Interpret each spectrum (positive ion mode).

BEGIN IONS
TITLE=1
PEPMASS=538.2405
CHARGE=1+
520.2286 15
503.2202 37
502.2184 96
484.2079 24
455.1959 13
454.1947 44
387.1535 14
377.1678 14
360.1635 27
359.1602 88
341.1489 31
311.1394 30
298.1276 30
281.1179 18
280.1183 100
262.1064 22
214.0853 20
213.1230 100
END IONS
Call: Likely formula C25H35N3O10 ([M+H]+, ion C25H36N3O10+). Observed at 1.3 min.
Annotated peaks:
  213.1230 C10H17N2O3+
  214.0853 C13H12NO2+
  262.1064 C14H16NO4+
  280.1183 C14H18NO5+
  281.1179 C18H17O3+
  298.1276 C14H20NO6+
  311.1394 C18H19N2O3+
  341.1489 C19H21N2O4+
  359.1602 C19H23N2O5+
  377.1678 C16H27NO9+•
  387.1535 C20H23N2O6+
  454.1947 C21H30N2O9+•
  484.2079 C25H30N3O7+ loss of 3 H2O
  502.2184 C25H32N3O8+ loss of 2 H2O
  520.2286 C25H34N3O9+ loss of H2O
Ranked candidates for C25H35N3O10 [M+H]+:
  O=C(CNC(Cc1ccc(O)cc1)C(=O)N1CCCC1C(=O)N1CCCC1C(=O)O)C(O)C(O)C(O)CO (in silico) (0.21)
  not listed (0.79)

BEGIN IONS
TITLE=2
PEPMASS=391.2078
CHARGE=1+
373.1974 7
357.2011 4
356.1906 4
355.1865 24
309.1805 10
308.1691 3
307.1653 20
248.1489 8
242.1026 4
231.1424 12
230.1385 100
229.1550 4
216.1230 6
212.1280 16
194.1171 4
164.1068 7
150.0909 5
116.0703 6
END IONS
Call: Likely formula C17H30N2O8 ([M+H]+, ion C17H31N2O8+). Observed at 1.0 min.
Annotated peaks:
  116.0703 C5H10NO2+
  150.0909 C9H12NO+
  164.1068 C10H14NO+
  212.1280 C11H18NO3+
  216.1230 C10H18NO4+
  229.1550 C11H21N2O3+
  230.1385 C11H20NO4+
  248.1489 C11H22NO5+
  307.1653 C16H23N2O4+ loss of CH8O4
  309.1805 C16H25N2O4+ loss of CH6O4
  355.1865 C17H27N2O6+ loss of 2 H2O
  373.1974 C17H29N2O7+ loss of H2O
Ranked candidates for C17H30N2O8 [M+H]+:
  CC(C)CC(NCC(=O)C(O)C(O)C(O)CO)C(=O)N1CCCC1C(=O)O (in silico) (0.17)
  CCC(C)C(NCC(=O)C(O)C(O)C(O)CO)C(=O)N1CCCC1C(=O)O (in silico) (0.03)
  not listed (0.80)

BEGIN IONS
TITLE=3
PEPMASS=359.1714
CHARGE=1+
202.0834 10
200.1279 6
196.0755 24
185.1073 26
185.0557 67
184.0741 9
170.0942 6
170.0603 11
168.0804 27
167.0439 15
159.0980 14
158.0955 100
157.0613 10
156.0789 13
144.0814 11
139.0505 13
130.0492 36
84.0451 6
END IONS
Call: Likely formula C18H22N4O4 ([M+H]+, ion C18H23N4O4+). Likely class: Carboxylic acids and derivatives. Observed at 1.4 min.
Annotated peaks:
  84.0451 C4H6NO+
  130.0492 C5H8NO3+
  139.0505 C6H7N2O2+
  144.0814 C10H10N+
  157.0613 C6H9N2O3+
  158.0955 C11H12N+
  168.0804 C12H10N+
  170.0603 C11H8NO+
  185.0557 C7H9N2O4+
  185.1073 C12H13N2+
  196.0755 C13H10NO+
  200.1279 C10H18NO3+
Ranked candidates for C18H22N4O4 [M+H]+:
  CC1NC(C(=O)NC(CCC(N)=O)C(=O)O)Cc2c1[nH]c1ccccc21 (in silico) (0.18)
  not listed (0.82)

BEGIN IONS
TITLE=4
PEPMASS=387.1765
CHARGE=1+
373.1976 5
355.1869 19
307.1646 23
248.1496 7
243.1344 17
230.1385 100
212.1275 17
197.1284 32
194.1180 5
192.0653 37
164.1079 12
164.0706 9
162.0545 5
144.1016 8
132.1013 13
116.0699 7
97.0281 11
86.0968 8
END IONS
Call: Formula only (level 4): C17H26N2O8, [M+H]+. Observed at 1.3 min.
Annotated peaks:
  86.0968 C5H12N+
  97.0281 C5H5O2+
  116.0699 C5H10NO2+
  132.1013 C6H14NO2+
  144.1016 C7H14NO2+
  162.0545 C9H8NO2+
  164.0706 C9H10NO2+
  192.0653 C10H10NO3+
  194.1180 C11H16NO2+
  197.1284 C10H17N2O2+
  212.1275 C11H18NO3+
  230.1385 C11H20NO4+
  243.1344 C11H19N2O4+
  248.1496 C11H22NO5+
  307.1646 C16H23N2O4+ loss of CH4O4

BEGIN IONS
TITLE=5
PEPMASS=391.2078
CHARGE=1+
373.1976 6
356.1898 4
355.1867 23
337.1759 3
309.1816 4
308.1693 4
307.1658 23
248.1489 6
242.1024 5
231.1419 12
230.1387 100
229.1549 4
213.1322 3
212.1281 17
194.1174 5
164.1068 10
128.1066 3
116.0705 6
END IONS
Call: Likely formula C17H30N2O8 ([M+H]+, ion C17H31N2O8+). Observed at 1.2 min.
Annotated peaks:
  116.0705 C5H10NO2+
  164.1068 C10H14NO+
  194.1174 C11H16NO2+
  212.1281 C11H18NO3+
  230.1387 C11H20NO4+
  242.1024 C11H16NO5+
  248.1489 C11H22NO5+
  307.1658 C16H23N2O4+ loss of CH8O4
  355.1867 C17H27N2O6+ loss of 2 H2O
  373.1976 C17H29N2O7+ loss of H2O
Ranked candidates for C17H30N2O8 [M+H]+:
  CC(C)CC(NCC(=O)C(O)C(O)C(O)CO)C(=O)N1CCCC1C(=O)O (in silico) (0.17)
  CCC(C)C(NCC(=O)C(O)C(O)C(O)CO)C(=O)N1CCCC1C(=O)O (in silico) (0.03)
  not listed (0.80)

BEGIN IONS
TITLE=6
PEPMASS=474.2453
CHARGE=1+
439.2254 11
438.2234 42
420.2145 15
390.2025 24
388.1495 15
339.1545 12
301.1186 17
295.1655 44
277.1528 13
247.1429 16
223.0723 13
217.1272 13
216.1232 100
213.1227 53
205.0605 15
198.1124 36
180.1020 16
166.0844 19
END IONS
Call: Likely formula C21H35N3O9 ([M+H]+, ion C21H36N3O9+). Observed at 1.1 min.
Annotated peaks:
  180.1020 C10H14NO2+
  198.1124 C10H16NO3+
  205.0605 C10H9N2O3+
  213.1227 C10H17N2O3+
  216.1232 C10H18NO4+
  247.1429 C14H19N2O2+
  295.1655 C15H23N2O4+
  339.1545 C16H23N2O6+
  390.2025 C20H28N3O5+ loss of CH8O4
  438.2234 C21H32N3O7+ loss of 2 H2O
Ranked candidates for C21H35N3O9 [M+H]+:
  CC(C)C(NCC(=O)C(O)C(O)C(O)CO)C(=O)N1CCCC1C(=O)N1CCCC1C(=O)O (in silico) (0.21)
  not listed (0.79)

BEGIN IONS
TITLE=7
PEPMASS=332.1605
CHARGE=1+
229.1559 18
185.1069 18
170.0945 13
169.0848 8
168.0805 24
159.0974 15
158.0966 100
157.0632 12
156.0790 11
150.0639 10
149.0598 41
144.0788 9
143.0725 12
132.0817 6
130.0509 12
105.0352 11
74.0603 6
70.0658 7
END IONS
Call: Likely formula C17H21N3O4 ([M+H]+, ion C17H22N3O4+). Observed at 1.7 min.
Annotated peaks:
  70.0658 C4H8N+
  74.0603 C3H8NO+
  143.0725 C10H9N+•
  149.0598 C9H9O2+
  157.0632 C9H7N3+•
  158.0966 C11H12N+
  168.0805 C12H10N+
  185.1069 C12H13N2+
Ranked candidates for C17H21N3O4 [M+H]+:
  CC1NC(C(=O)NC(C(=O)O)C(C)O)Cc2c1[nH]c1ccccc21 (in silico) (0.20)
  not listed (0.80)

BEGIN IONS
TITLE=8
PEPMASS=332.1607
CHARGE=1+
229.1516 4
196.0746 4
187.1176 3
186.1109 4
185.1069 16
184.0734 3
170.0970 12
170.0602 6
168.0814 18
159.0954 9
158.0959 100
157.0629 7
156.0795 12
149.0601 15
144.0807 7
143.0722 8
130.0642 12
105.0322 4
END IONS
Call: Likely formula C17H21N3O4 ([M+H]+, ion C17H22N3O4+). Observed at 1.4 min.
Annotated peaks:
  130.0642 C9H8N+
  144.0807 C10H10N+
  149.0601 C9H9O2+
  158.0959 C11H12N+
  168.0814 C12H10N+
  170.0602 C11H8NO+
  170.0970 C12H12N+
  185.1069 C12H13N2+
Ranked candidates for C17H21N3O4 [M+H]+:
  CC1NC(C(=O)NC(C(=O)O)C(C)O)Cc2c1[nH]c1ccccc21 (in silico) (0.20)
  not listed (0.80)

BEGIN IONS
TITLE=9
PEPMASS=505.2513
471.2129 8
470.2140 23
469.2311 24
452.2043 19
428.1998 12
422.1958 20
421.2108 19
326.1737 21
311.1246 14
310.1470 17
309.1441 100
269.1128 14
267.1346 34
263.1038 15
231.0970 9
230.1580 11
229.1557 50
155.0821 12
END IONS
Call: Unknown. Observed at 1.4 min.

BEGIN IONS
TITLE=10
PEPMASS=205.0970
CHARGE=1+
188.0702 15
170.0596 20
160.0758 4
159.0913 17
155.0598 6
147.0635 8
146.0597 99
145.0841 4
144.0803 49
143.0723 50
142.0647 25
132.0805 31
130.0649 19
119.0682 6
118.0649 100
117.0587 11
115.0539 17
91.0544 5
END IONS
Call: [M+H]+ of Tryptophan (C11H12N2O2); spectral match. NC(Cc1c[nH]c2ccccc12)C(=O)O. Observed at 1.0 min.
Annotated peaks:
  91.0544 C7H7+
  115.0539 C9H7+ loss of C2H6N2O2
  118.0649 C8H8N+ (*c1c[nH]c2ccccc12)
  130.0649 C9H8N+ indolylmethyl (quinolinium)
  132.0805 C9H10N+ (*Cc1c[nH]c2ccccc12)
  142.0647 C10H8N+ loss of CH5NO2
  143.0723 C10H9N+•
  144.0803 C10H10N+ loss of CH3NO2
  146.0597 C9H8NO+ loss of C2H5NO
  159.0913 C10H11N2+ tryptophan immonium
  170.0596 C11H8NO+ loss of H2O + NH3
  188.0702 C11H10NO2+ loss of NH3

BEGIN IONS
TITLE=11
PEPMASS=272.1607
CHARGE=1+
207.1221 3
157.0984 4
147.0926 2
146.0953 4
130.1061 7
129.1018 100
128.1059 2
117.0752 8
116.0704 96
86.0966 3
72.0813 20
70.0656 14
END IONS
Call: Likely formula C12H21N3O4 ([M+H]+, ion C12H22N3O4+). Observed at 0.7 min.
Annotated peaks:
  70.0656 C4H8N+
  72.0813 C4H10N+
  116.0704 C5H10NO2+
  129.1018 C6H13N2O+
Ranked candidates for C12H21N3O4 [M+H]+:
  Val-Gly-Pro, CC(C)C(N)C(=O)NCC(=O)N1CCCC1C(=O)O (0.08)
  Gly-Val-Pro, CC(C)C(NC(=O)CN)C(=O)N1CCCC1C(=O)O (0.08)
  not listed (0.84)

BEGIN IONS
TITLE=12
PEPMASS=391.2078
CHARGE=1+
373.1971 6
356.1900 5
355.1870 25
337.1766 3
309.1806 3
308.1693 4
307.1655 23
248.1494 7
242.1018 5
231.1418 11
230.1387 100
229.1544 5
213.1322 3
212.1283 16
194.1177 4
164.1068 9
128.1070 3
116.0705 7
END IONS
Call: Likely formula C17H30N2O8 ([M+H]+, ion C17H31N2O8+). Likely class: Carboxylic acids and derivatives. Observed at 1.2 min.
Annotated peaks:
  116.0705 C5H10NO2+
  164.1068 C10H14NO+
  212.1283 C11H18NO3+
  229.1544 C11H21N2O3+
  230.1387 C11H20NO4+
  242.1018 C11H16NO5+
  248.1494 C11H22NO5+
  307.1655 C16H23N2O4+ loss of CH8O4
  355.1870 C17H27N2O6+ loss of 2 H2O
  373.1971 C17H29N2O7+ loss of H2O
Ranked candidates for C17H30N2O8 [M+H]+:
  CC(C)CC(NCC(=O)C(O)C(O)C(O)CO)C(=O)N1CCCC1C(=O)O (in silico) (0.17)
  CCC(C)C(NCC(=O)C(O)C(O)C(O)CO)C(=O)N1CCCC1C(=O)O (in silico) (0.03)
  not listed (0.80)

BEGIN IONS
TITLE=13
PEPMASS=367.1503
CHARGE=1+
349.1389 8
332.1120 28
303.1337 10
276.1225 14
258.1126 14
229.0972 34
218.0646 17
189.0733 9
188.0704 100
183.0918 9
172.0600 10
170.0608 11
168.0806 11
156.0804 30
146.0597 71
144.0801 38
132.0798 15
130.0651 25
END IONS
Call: C17H22N2O7, seen as [M+H]+. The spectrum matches 1-beta-D-Glucopyranosyl-L-tryptophan, NC(Cc1cn(C2OC(CO)C(O)C(O)C2O)c2ccccc12)C(=O)O (MSI level 2). Observed at 0.9 min.
Annotated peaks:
  130.0651 C9H8N+ indolylmethyl (quinolinium)
  132.0798 C9H10N+
  144.0801 C10H10N+
  146.0597 C9H8NO+
  156.0804 C11H10N+
  168.0806 C12H10N+
  170.0608 C11H8NO+
  172.0600 C7H10NO4+
  183.0918 C12H11N2+
  188.0704 C11H10NO2+
  229.0972 C13H13N2O2+
  258.1126 C15H16NO3+
  276.1225 C15H18NO4+ loss of C2H5NO3
  303.1337 C16H19N2O4+ loss of CH2O2 + H2O
  332.1120 C17H18NO6+ loss of H2O + NH3

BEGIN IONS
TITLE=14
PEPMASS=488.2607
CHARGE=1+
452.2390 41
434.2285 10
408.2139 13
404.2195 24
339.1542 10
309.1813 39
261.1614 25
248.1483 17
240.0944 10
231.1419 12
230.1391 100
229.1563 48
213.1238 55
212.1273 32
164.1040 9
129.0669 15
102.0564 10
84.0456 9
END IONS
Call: Likely formula C22H37N3O9 ([M+H]+, ion C22H38N3O9+). Observed at 1.6 min.
Annotated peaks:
  212.1273 C11H18NO3+
  213.1238 C10H17N2O3+
  229.1563 C14H19N3+•
  230.1391 C11H20NO4+
  248.1483 C11H22NO5+
  309.1813 C16H25N2O4+
  339.1542 C16H23N2O6+
  434.2285 C22H32N3O6+ loss of 3 H2O
  452.2390 C22H34N3O7+ loss of 2 H2O
Ranked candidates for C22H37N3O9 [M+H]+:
  CC(C)CC(NCC(=O)C(O)C(O)C(O)CO)C(=O)N1CCCC1C(=O)N1CCCC1C(=O)O (in silico) (0.10)
  CCC(C)C(NCC(=O)C(O)C(O)C(O)CO)C(=O)N1CCCC1C(=O)N1CCCC1C(=O)O (in silico) (0.06)
  not listed (0.84)

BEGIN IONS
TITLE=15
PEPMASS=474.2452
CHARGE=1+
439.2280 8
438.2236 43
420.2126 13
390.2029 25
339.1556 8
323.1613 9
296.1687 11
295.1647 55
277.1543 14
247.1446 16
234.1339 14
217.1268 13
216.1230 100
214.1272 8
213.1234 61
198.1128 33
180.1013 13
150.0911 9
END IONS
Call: Likely formula C21H35N3O9 ([M+H]+, ion C21H36N3O9+). Observed at 1.2 min.
Annotated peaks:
  150.0911 C9H12NO+
  180.1013 C10H14NO2+
  198.1128 C10H16NO3+
  213.1234 C10H17N2O3+
  216.1230 C10H18NO4+
  234.1339 C10H20NO5+
  247.1446 C14H19N2O2+
  277.1543 C15H21N2O3+
  295.1647 C15H23N2O4+
  339.1556 C16H23N2O6+
  390.2029 C20H28N3O5+ loss of CH8O4
  420.2126 C21H30N3O6+ loss of 3 H2O
  438.2236 C21H32N3O7+ loss of 2 H2O
Ranked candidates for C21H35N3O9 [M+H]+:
  CC(C)C(NCC(=O)C(O)C(O)C(O)CO)C(=O)N1CCCC1C(=O)N1CCCC1C(=O)O (in silico) (0.21)
  not listed (0.79)

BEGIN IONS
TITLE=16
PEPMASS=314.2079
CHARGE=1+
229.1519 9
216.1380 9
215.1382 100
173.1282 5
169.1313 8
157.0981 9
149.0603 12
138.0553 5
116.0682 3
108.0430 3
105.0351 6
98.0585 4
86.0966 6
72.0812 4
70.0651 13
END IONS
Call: Likely formula C15H27N3O4 ([M+H]+, ion C15H28N3O4+). Observed at 1.4 min.
Annotated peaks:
  70.0651 C4H8N+
  72.0812 C4H10N+
  86.0966 C5H12N+
  138.0553 C7H8NO2+
  149.0603 C9H9O2+
  173.1282 C8H17N2O2+
  215.1382 C10H19N2O3+ loss of C5H9NO
  216.1380 C14H18NO+ loss of CH10N2O3
Ranked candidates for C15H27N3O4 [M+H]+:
  Val-Val-Pro, CC(C)C(N)C(=O)NC(C(=O)N1CCCC1C(=O)O)C(C)C (0.18)
  Val-Pro-Val, CC(C)C(N)C(=O)N1CCCC1C(=O)NC(C(=O)O)C(C)C (0.14)
  Pro-Val-Val, CC(C)C(NC(=O)C(NC(=O)C1CCCN1)C(C)C)C(=O)O (0.05)
  not listed (0.63)

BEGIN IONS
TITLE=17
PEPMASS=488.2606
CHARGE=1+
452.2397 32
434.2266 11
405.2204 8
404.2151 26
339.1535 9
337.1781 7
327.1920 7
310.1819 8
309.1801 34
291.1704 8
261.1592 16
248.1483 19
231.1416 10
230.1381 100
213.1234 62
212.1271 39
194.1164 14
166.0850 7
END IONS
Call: Likely formula C22H37N3O9 ([M+H]+, ion C22H38N3O9+). Observed at 1.0 min.
Annotated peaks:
  194.1164 C11H16NO2+
  212.1271 C11H18NO3+
  213.1234 C10H17N2O3+
  230.1381 C11H20NO4+
  248.1483 C11H22NO5+
  261.1592 C15H21N2O2+
  291.1704 C16H23N2O3+
  309.1801 C16H25N2O4+
  327.1920 C16H27N2O5+
  404.2151 C18H32N2O8+•
  434.2266 C19H34N2O9+•
  452.2397 C22H34N3O7+ loss of 2 H2O
Ranked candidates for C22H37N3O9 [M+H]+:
  CC(C)CC(NCC(=O)C(O)C(O)C(O)CO)C(=O)N1CCCC1C(=O)N1CCCC1C(=O)O (in silico) (0.10)
  CCC(C)C(NCC(=O)C(O)C(O)C(O)CO)C(=O)N1CCCC1C(=O)N1CCCC1C(=O)O (in silico) (0.06)
  not listed (0.84)

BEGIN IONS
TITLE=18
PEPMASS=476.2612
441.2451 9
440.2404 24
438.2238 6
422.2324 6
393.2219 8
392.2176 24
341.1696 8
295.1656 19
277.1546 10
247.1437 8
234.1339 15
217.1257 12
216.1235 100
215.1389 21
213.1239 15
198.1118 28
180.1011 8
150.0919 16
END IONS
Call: No confident match or formula. Observed at 1.6 min.

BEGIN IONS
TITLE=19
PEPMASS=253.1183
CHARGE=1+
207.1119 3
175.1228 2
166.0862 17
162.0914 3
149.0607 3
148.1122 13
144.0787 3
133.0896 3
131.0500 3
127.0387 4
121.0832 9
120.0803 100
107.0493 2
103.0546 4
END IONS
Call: The ion is C12H17N2O4+. Observed at 0.9 min.
Annotated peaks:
  103.0546 C8H7+
  120.0803 C8H10N+
  127.0387 C6H7O3+
  148.1122 C10H14N+
  166.0862 C9H12NO2+ loss of C3H5NO2

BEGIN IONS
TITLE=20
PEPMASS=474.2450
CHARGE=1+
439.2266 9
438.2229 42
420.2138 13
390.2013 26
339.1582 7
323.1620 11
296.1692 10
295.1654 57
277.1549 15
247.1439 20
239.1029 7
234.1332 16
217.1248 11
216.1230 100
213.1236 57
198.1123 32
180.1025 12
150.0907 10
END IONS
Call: Likely formula C21H35N3O9 ([M+H]+, ion C21H36N3O9+). Observed at 1.0 min.
Annotated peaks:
  150.0907 C9H12NO+
  180.1025 C10H14NO2+
  198.1123 C10H16NO3+
  213.1236 C10H17N2O3+
  216.1230 C10H18NO4+
  234.1332 C10H20NO5+
  239.1029 C11H15N2O4+
  247.1439 C14H19N2O2+
  277.1549 C15H21N2O3+
  295.1654 C15H23N2O4+
  323.1620 C19H21N3O2+•
  390.2013 C20H28N3O5+ loss of CH8O4
  438.2229 C21H32N3O7+ loss of 2 H2O
Ranked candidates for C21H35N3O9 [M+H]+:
  CC(C)C(NCC(=O)C(O)C(O)C(O)CO)C(=O)N1CCCC1C(=O)N1CCCC1C(=O)O (in silico) (0.21)
  not listed (0.79)

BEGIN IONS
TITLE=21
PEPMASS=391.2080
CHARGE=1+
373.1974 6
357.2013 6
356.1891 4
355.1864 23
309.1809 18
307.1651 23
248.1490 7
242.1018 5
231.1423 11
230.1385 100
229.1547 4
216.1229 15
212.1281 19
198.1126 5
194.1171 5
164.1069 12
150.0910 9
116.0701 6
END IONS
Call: Likely formula C17H30N2O8 ([M+H]+, ion C17H31N2O8+). Observed at 1.0 min.
Annotated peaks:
  116.0701 C5H10NO2+
  150.0910 C9H12NO+
  164.1069 C10H14NO+
  194.1171 C11H16NO2+
  198.1126 C10H16NO3+
  212.1281 C11H18NO3+
  216.1229 C10H18NO4+
  230.1385 C11H20NO4+
  242.1018 C11H16NO5+
  248.1490 C11H22NO5+
  307.1651 C16H23N2O4+ loss of CH8O4
  309.1809 C16H25N2O4+ loss of CH6O4
  355.1864 C17H27N2O6+ loss of 2 H2O
  373.1974 C17H29N2O7+ loss of H2O
Ranked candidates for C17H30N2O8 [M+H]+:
  CC(C)CC(NCC(=O)C(O)C(O)C(O)CO)C(=O)N1CCCC1C(=O)O (in silico) (0.17)
  CCC(C)C(NCC(=O)C(O)C(O)C(O)CO)C(=O)N1CCCC1C(=O)O (in silico) (0.03)
  not listed (0.80)

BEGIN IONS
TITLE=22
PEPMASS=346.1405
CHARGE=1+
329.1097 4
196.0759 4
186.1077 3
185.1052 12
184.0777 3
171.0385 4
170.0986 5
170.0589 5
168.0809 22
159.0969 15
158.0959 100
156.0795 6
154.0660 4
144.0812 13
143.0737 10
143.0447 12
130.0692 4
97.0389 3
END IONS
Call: Likely formula C17H19N3O5 ([M+H]+, ion C17H20N3O5+). Likely class: Carboxylic acids and derivatives. Observed at 1.4 min.
Annotated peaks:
  143.0447 C5H7N2O3+
  144.0812 C10H10N+
  158.0959 C11H12N+
  168.0809 C12H10N+
  170.0589 C11H8NO+
Ranked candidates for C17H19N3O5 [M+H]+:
  CC1NC(C(=O)NC(CC(=O)O)C(=O)O)Cc2c1[nH]c1ccccc21 (in silico) (0.22)
  not listed (0.78)

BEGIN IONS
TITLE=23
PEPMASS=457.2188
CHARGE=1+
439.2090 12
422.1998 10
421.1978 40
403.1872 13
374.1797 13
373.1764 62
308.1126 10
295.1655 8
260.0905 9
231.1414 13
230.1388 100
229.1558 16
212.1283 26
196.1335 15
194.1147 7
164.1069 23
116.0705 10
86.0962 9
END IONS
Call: Likely formula C21H32N2O9 ([M+H]+, ion C21H33N2O9+). Likely class: Carboxylic acids and derivatives. Observed at 1.1 min.
Annotated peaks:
  86.0962 C5H12N+
  116.0705 C5H10NO2+
  164.1069 C10H14NO+
  196.1335 C11H18NO2+
  212.1283 C11H18NO3+
  230.1388 C11H20NO4+
  295.1655 C15H23N2O4+
  308.1126 C15H18NO6+
  373.1764 C20H25N2O5+ loss of CH8O4

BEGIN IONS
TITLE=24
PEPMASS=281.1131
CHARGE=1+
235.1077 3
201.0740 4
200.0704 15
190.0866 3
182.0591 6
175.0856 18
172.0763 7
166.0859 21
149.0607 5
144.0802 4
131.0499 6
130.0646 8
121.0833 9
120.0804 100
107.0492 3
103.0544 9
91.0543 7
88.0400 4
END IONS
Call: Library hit: Asp-Phe; C13H16N2O5; [M+H]+; NC(CC(=O)O)C(=O)NC(Cc1ccccc1)C(=O)O. Observed at 1.0 min.
Annotated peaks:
  88.0400 C3H6NO2+
  91.0543 C7H7+ benzyl/tropylium
  103.0544 C8H7+
  107.0492 C7H7O+
  120.0804 C8H10N+ phenylalanine immonium
  130.0646 C9H8N+
  131.0499 C9H7O+
  144.0802 C10H10N+
  166.0859 C9H12NO2+ (*NC(Cc1ccccc1)C(=O)O)
  172.0763 C11H10NO+
  175.0856 C10H11N2O+
  182.0591 C12H8NO+ loss of CH9NO4
  190.0866 C11H12NO2+ loss of C2H5NO3
  200.0704 C12H10NO2+ loss of CH7NO3
  235.1077 C12H15N2O3+ loss of CH2O2

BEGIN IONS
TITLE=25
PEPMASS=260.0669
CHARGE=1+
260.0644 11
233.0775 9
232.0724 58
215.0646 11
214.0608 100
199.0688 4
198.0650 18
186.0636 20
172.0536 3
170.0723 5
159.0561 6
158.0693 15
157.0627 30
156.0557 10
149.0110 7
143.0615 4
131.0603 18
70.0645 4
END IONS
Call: Likely formula C12H9N3O4 ([M+H]+, ion C12H10N3O4+). Observed at 1.5 min.
Annotated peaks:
  131.0603 C8H7N2+
  156.0557 C9H6N3+
  157.0627 C9H7N3+•
  198.0650 C11H8N3O+ loss of CH2O3
  214.0608 C11H8N3O2+ loss of CH2O2
  260.0644 precursor

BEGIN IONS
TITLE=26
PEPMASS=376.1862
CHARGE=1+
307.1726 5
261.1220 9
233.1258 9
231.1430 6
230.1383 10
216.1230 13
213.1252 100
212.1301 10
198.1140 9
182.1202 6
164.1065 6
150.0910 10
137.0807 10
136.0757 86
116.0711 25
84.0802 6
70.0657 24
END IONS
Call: The ion is C19H26N3O5+. May be an in-source fragment. Observed at 1.5 min.
Annotated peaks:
  70.0657 C4H8N+
  84.0802 C5H10N+
  116.0711 C5H10NO2+
  136.0757 C8H10NO+
  150.0910 C9H12NO+
  164.1065 C10H14NO+
  212.1301 C14H16N2+•
  213.1252 C13H15N3+•
  216.1230 C10H18NO4+
  230.1383 C11H20NO4+

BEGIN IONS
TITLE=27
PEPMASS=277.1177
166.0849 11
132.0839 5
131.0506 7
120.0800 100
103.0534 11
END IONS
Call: Unassigned. Observed at 1.1 min.

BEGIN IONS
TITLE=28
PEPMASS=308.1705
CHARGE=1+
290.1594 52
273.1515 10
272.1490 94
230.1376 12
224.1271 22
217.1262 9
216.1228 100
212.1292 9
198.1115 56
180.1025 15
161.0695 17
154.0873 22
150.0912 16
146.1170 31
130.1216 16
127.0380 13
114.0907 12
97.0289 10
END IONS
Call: Likely formula C13H25NO7 ([M+H]+, ion C13H26NO7+). Observed at 1.0 min.
Annotated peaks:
  97.0289 C5H5O2+
  114.0907 C6H12NO+
  127.0380 C6H7O3+
  130.1216 C7H16NO+
  146.1170 C7H16NO2+
  150.0912 C9H12NO+
  180.1025 C10H14NO2+
  198.1115 C10H16NO3+
  216.1228 C10H18NO4+ loss of C3H8O3
  224.1271 C12H18NO3+ loss of CH8O4
  230.1376 C11H20NO4+ loss of C2H6O3
  272.1490 C13H22NO5+ loss of 2 H2O
  290.1594 C13H24NO6+ loss of H2O

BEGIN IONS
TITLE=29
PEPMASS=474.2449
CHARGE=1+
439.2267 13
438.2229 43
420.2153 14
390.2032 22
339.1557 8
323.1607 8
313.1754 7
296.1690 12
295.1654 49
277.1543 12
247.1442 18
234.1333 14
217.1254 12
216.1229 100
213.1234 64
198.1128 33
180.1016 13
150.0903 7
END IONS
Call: Likely formula C21H35N3O9 ([M+H]+, ion C21H36N3O9+). Observed at 1.2 min.
Annotated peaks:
  150.0903 C9H12NO+
  180.1016 C10H14NO2+
  198.1128 C10H16NO3+
  213.1234 C10H17N2O3+
  216.1229 C10H18NO4+
  234.1333 C10H20NO5+
  247.1442 C14H19N2O2+
  277.1543 C15H21N2O3+
  295.1654 C15H23N2O4+
  313.1754 C15H25N2O5+
  323.1607 C16H23N2O5+
  438.2229 C21H32N3O7+ loss of 2 H2O
Ranked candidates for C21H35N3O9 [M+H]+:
  CC(C)C(NCC(=O)C(O)C(O)C(O)CO)C(=O)N1CCCC1C(=O)N1CCCC1C(=O)O (in silico) (0.21)
  not listed (0.79)

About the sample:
Source given for the study: food metagenome
MS platform: maXis
Setting: solid material, frozen
Food category: food_source_plant
Material: Miso_fermented_soybean_paste
Extract: ethanol-water (19:1)
Method: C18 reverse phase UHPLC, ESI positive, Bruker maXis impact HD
Dataset: GFOP - Food - Beverage - Data set 1
Keywords: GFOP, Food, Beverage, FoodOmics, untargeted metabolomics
